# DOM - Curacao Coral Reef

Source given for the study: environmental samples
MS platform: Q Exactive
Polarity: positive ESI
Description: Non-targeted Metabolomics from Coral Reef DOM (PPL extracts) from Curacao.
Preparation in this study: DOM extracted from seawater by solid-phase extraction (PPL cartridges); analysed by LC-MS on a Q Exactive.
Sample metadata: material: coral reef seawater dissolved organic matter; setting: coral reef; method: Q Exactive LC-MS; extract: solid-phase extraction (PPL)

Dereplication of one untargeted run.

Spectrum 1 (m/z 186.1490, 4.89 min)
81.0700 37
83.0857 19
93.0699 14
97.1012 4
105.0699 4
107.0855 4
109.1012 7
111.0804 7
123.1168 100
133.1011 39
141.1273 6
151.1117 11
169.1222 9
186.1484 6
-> Composition C10H20NO2+; not identified further. Estimated probability 0.99.
Fragment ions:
81.0700 C6H9+
83.0857 C6H11+
93.0699 C7H9+ (C3H11NO2 lost)
105.0699 C8H9+ (C2H11NO2 lost)
107.0855 C8H11+ (C2H9NO2 lost)
109.1012 C8H13+ (C2H7NO2 lost)
111.0804 C7H11O+ (C3H9NO lost)
123.1168 C9H15+ (CH5NO2 lost)
133.1011 C10H13+ (2 H2O + NH3 lost)
141.1273 C9H17O+ (CH3NO lost)
151.1117 C10H15O+ (H2O + NH3 lost)
169.1222 C10H17O2+ (NH3 lost)
186.1484 precursor

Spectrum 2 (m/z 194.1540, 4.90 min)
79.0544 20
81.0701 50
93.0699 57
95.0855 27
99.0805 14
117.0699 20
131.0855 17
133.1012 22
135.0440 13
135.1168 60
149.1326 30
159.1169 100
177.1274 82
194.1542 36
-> Composition C12H20NO+; not identified further. Estimated probability 0.99.
Fragment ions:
79.0544 C6H7+
81.0701 C6H9+
93.0699 C7H9+
95.0855 C7H11+ (C5H9NO lost)
99.0805 C6H11O+ (C6H9N lost)
117.0699 C9H9+ (C3H11NO lost)
131.0855 C10H11+ (C2H9NO lost)
133.1012 C10H13+ (C2H7NO lost)
135.1168 C10H15+ (C2H5NO lost)
149.1326 C11H17+ (CH3NO lost)
159.1169 C12H15+ (H2O + NH3 lost)
177.1274 C12H17O+ (NH3 lost)
194.1542 precursor

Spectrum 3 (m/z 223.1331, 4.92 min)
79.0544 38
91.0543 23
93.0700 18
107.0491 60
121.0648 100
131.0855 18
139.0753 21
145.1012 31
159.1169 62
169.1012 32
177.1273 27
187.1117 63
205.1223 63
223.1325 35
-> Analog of Damsin (C=C1C(=O)OC2C1CCC(C)C1CCC(=O)C12C); mass difference -26.0157, -C2H2. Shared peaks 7, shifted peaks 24. So [M+H]+ of C13H18O3. Treat the relationship as a lead only.
Fragment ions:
79.0544 C6H7+
91.0543 C7H7+
93.0700 C7H9+
107.0491 C7H7O+
121.0648 C8H9O+
131.0855 C10H11+ (C3H8O3 lost)
145.1012 C11H13+ (C2H6O3 lost)
159.1169 C12H15+ (CH2O2 + H2O lost)
169.1012 C13H13+ (3 H2O lost)
177.1273 C12H17O+ (CH2O2 lost)
187.1117 C13H15O+ (2 H2O lost)
205.1223 C13H17O2+ (H2O lost)
223.1325 precursor

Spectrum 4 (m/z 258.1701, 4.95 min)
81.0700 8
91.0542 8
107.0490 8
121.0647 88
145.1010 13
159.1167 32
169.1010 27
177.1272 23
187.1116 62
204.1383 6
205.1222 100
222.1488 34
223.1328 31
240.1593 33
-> Level 3: related to the [M+H]+ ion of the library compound, NC(CCCCCC(=O)O)CCCCC(=O)O, with +C (+12.0000 Da). (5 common, 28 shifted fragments) Formula C13H23NO4, [M+H]+. The formula is firmer than the structure.
Fragment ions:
81.0700 C6H9+
91.0542 C7H7+
107.0490 C7H7O+
121.0647 C8H9O+
145.1010 C11H13+
159.1167 C12H15+ (CH9NO4 lost)
169.1010 C13H13+ (H11NO4 lost)
177.1272 C12H17O+ (CH7NO3 lost)
187.1116 C13H15O+ (H9NO3 lost)
205.1222 C13H17O2+ (2 H2O + NH3 lost)
223.1328 C13H19O3+ (H2O + NH3 lost)

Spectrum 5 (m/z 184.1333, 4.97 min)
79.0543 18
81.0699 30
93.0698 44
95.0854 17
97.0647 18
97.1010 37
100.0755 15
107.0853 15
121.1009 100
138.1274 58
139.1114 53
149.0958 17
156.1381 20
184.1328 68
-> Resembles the [M+H-H2O]+ spectrum of Sebacic acid (O=C(O)CCCCCCCCC(=O)O, m/z 185.1172); the precursor differs by +HN -O. (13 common, 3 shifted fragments) That gives C10H18NO2+. The link is tentative.
Fragment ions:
79.0543 C6H7+
81.0699 C6H9+
93.0698 C7H9+ (C3H9NO2 lost)
95.0854 C7H11+ (C3H7NO2 lost)
97.0647 C6H9O+ (C4H9NO lost)
97.1010 C7H13+ (C3H5NO2 lost)
107.0853 C8H11+ (C2H7NO2 lost)
138.1274 C9H16N+ (CH2O2 lost)
139.1114 C9H15O+ (CH3NO lost)
149.0958 C10H13O+ (H2O + NH3 lost)
156.1381 C9H18NO+ (CO lost)
184.1328 precursor

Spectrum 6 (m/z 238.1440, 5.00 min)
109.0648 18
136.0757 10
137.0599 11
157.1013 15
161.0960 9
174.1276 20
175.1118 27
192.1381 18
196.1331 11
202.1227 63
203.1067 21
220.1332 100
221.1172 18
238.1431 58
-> Composition C13H20NO3+; not identified further. Estimated probability 0.98.
Fragment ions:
109.0648 C7H9O+
136.0757 C8H10NO+
137.0599 C8H9O2+
157.1013 C12H13+ (CH7NO3 lost)
161.0960 C11H13O+ (C2H7NO2 lost)
174.1276 C12H16N+ (CH2O2 + H2O lost)
175.1118 C12H15O+ (CH5NO2 lost)
192.1381 C12H18NO+ (CH2O2 lost)
196.1331 C11H18NO2+ (C2H2O lost)
202.1227 C13H16NO+ (2 H2O lost)
203.1067 C13H15O2+ (H2O + NH3 lost)
220.1332 C13H18NO2+ (H2O lost)
221.1172 C13H17O3+ (NH3 lost)
238.1431 precursor

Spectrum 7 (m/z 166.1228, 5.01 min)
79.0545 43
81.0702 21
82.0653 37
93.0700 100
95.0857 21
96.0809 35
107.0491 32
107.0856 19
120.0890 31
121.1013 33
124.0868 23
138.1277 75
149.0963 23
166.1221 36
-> Composition C10H16NO+; not identified further. Estimated probability 0.99.
Fragment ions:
79.0545 C6H7+ (C4H9NO lost)
81.0702 C6H9+ (C4H7NO lost)
82.0653 C5H8N+ (C5H8O lost)
93.0700 C7H9+ (C3H7NO lost)
95.0857 C7H11+ (C3H5NO lost)
96.0809 C6H10N+ (C4H6O lost)
107.0491 C7H7O+ (C3H9N lost)
107.0856 C8H11+ (C2H5NO lost)
138.1277 C9H16N+ (CO lost)
149.0963 C10H13O+ (NH3 lost)
166.1221 precursor

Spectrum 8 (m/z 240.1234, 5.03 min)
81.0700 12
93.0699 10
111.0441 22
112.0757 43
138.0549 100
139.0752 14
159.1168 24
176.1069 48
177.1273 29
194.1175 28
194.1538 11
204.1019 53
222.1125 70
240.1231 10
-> Ion C12H18NO4+, likely [M+H]+ of C12H17NO4; structure open. Estimated probability 0.93.
Fragment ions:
81.0700 C6H9+
93.0699 C7H9+
111.0441 C6H7O2+
112.0757 C6H10NO+
138.0549 C7H8NO2+
139.0752 C8H11O2+
176.1069 C11H14NO+ (CH2O2 + H2O lost)
194.1175 C11H16NO2+ (CH2O2 lost)
204.1019 C12H14NO2+ (2 H2O lost)
222.1125 C12H16NO3+ (H2O lost)
240.1231 precursor
